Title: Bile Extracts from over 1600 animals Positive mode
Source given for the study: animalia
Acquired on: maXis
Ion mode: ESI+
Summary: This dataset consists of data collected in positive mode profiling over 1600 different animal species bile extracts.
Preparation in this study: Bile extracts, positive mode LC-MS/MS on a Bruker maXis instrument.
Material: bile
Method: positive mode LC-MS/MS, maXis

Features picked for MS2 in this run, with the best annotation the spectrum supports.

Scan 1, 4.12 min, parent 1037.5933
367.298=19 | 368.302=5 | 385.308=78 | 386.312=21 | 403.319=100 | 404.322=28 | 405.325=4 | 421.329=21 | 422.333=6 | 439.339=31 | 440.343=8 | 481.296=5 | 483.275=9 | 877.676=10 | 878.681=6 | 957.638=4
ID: Ion formula C52H93O16S2+; adduct and structure open. Class: Steroids and steroid derivatives.
Annotated peaks: 367.298: C26H39O+ | 385.308: C26H41O2+ | 403.319: C26H43O3+ | 421.329: C26H45O4+ | 957.638: C52H93O13S+ (SO3 lost)

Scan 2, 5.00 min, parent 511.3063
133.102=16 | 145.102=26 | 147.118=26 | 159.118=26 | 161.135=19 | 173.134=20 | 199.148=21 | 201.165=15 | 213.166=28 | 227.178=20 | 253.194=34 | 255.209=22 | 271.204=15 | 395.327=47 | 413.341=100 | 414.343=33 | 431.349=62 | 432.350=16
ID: Ion formula C28H47O6S+; adduct and structure open.
Annotated peaks: 133.102: C10H13+ | 145.102: C11H13+ | 147.118: C11H15+ | 159.118: C12H15+ | 161.135: C12H17+ | 173.134: C13H17+ | 199.148: C15H19+ | 201.165: C15H21+ | 227.178: C17H23+ | 253.194: C19H25+ | 255.209: C19H27+ | 413.341: C28H45O2+ (H2O4S lost)

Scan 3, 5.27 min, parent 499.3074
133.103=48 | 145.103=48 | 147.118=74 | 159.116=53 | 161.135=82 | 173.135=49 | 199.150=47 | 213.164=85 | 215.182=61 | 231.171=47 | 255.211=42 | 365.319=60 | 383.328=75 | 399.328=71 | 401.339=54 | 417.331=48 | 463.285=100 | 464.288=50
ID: Ion formula C27H47O6S+; adduct and structure open. Class: Steroids and steroid derivatives.
Annotated peaks: 133.103: C10H13+ | 145.103: C11H13+ | 147.118: C11H15+ | 161.135: C9H21S+ | 173.135: C13H17+ | 199.150: C15H19+ | 213.164: C16H21+ | 255.211: C19H27+ | 401.339: C27H45O2+ (H2O4S lost) | 463.285: C27H43O4S+ (2 H2O lost)

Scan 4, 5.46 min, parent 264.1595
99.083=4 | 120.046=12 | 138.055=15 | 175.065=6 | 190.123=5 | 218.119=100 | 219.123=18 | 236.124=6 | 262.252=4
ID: Ion C15H22NO3+, likely [M+H]+ of C15H21NO3; structure open.
Annotated peaks: 120.046: C7H6NO+ | 138.055: C7H8NO2+ | 190.123: C12H16NO+ (C3H6O2 lost) | 218.119: C13H16NO2+ (C2H6O lost)

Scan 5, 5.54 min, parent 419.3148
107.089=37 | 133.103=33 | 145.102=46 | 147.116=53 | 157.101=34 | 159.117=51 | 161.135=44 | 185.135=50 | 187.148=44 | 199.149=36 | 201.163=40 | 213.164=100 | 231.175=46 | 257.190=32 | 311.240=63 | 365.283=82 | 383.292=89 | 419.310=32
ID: Ion formula C26H43O4+; adduct and structure open. This ion alone may not settle the call.
Annotated peaks: 133.103: C10H13+ | 145.102: C11H13+ | 147.116: C11H15+ | 157.101: C12H13+ | 159.117: C12H15+ | 161.135: C12H17+ | 185.135: C14H17+ | 187.148: C14H19+ | 199.149: C15H19+ | 201.163: C15H21+ | 213.164: C16H21+ | 231.175: C16H23O+ | 257.190: C18H25O+ | 365.283: C26H37O+ (3 H2O lost)

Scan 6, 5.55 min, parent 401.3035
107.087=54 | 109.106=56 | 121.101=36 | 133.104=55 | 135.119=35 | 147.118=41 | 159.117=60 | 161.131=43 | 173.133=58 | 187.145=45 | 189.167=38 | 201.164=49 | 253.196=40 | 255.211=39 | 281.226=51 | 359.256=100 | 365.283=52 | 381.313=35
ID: Ion formula C26H41O3+; adduct and structure open.
Annotated peaks: 107.087: C8H11+ | 121.101: C9H13+ | 135.119: C10H15+ | 147.118: C11H15+ | 159.117: C12H15+ | 173.133: C13H17+ | 201.164: C15H21+ | 253.196: C19H25+ | 255.211: C19H27+ | 281.226: C21H29+ | 359.256: C23H35O3+ (C3H6 lost) | 365.283: C26H37O+ (2 H2O lost)

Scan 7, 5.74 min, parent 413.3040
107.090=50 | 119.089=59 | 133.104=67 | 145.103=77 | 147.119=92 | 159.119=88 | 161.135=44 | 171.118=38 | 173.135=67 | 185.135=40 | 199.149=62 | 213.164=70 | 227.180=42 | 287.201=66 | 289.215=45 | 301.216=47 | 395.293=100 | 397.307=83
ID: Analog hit: a known compound | CC(CCCC(CO)C(=O)O)C1CCC2C3C(O)CC4CC(O)CCC4(C)C3CC(O)C12C | [M+H-2H2O]+ | delta -18.0106 | -H2O. That gives C27H41O3+. The link is tentative.
Annotated peaks: 145.103: C11H13+ | 147.119: C11H15+ | 159.119: C12H15+ | 161.135: C12H17+ | 171.118: C13H15+ | 173.135: C13H17+ | 185.135: C14H17+ | 199.149: C15H19+ | 213.164: C16H21+ | 227.180: C17H23+ | 287.201: C19H27O2+ | 289.215: C19H29O2+ | 301.216: C20H29O2+ | 395.293: C27H39O2+ (H2O lost)

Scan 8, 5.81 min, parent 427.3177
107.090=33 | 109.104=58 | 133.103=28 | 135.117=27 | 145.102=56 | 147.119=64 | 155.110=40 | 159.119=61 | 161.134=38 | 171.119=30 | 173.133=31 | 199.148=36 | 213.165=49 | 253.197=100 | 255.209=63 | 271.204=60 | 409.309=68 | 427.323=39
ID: Ion formula C28H43O3+; adduct and structure open.
Annotated peaks: 135.117: C10H15+ | 145.102: C11H13+ | 159.119: C12H15+ | 161.134: C12H17+ | 171.119: C13H15+ | 173.133: C13H17+ | 199.148: C15H19+ | 213.165: C16H21+ | 253.197: C19H25+ | 255.209: C19H27+ | 271.204: C19H27O+ | 409.309: C28H41O2+ (H2O lost) | 427.323: C28H43O3+ (precursor)

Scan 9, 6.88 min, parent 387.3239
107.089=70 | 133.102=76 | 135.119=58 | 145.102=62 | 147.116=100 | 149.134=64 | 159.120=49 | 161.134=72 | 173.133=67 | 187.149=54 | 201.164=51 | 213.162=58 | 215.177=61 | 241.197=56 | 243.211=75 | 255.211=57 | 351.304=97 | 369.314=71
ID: Level 4: C26H43O2+.
Annotated peaks: 133.102: C10H13+ | 135.119: C10H15+ | 145.102: C11H13+ | 147.116: C11H15+ | 149.134: C11H17+ | 161.134: C12H17+ | 173.133: C13H17+ | 187.149: C14H19+ | 201.164: C15H21+ | 241.197: C18H25+ | 243.211: C18H27+ | 255.211: C19H27+ | 351.304: C26H39+ (2 H2O lost) | 369.314: C26H41O+ (H2O lost)
